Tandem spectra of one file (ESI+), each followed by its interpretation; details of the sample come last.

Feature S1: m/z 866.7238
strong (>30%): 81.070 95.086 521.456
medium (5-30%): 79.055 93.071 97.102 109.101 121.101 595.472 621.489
[M+NH4]+ of TG 52:7, C55H92O6 (rule-based lipid annotation). Sum composition; the individual chains are not resolved. Observed at 28.6 min.
Peaks: 621.489 C41H65O4+ | 595.472 C39H63O4+ | 121.101 C9H13+ | 109.101 C8H13+ | 97.102 C7H13+ | 95.086 C7H11+ | 93.071 C7H9+ | 81.070 C6H9+ | 79.055 C6H7+

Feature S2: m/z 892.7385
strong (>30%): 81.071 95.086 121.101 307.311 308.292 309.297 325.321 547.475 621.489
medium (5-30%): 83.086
triacylglycerol; TG 54:8; C57H94O6; [M+NH4]+. Observed at 28.8 min.
Peaks: 621.489 C41H65O4+ | 547.475 C35H63O4+ | 121.101 C9H13+ | 95.086 C7H11+ | 83.086 C6H11+ | 81.071 C6H9+

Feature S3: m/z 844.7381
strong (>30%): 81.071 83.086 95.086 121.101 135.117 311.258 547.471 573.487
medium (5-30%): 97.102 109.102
[M+NH4]+ of TG 50:4, C53H94O6 (rule-based lipid annotation). Sum composition; the individual chains are not resolved. Observed at 29.6 min.
Peaks: 135.117 C10H15+ | 121.101 C9H13+ | 109.102 C8H13+ | 97.102 C7H13+ | 95.086 C7H11+ | 83.086 C6H11+ | 81.071 C6H9+

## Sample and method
Sample origin: Homo sapiens
MS platform: Exactive (Thermo Scientific)
Study design: Human hepatoma HepG2 cells were treated with palmitate to model lipotoxicity and selective insulin resistance. Lipid profiles of untreated and palmitate-treated cells were compared by LC-MS lipidomics.
This injection: treatment: palmitate; strain: HepG2; material: hepatoma cells; extract: chloroform/methanol
Dataset: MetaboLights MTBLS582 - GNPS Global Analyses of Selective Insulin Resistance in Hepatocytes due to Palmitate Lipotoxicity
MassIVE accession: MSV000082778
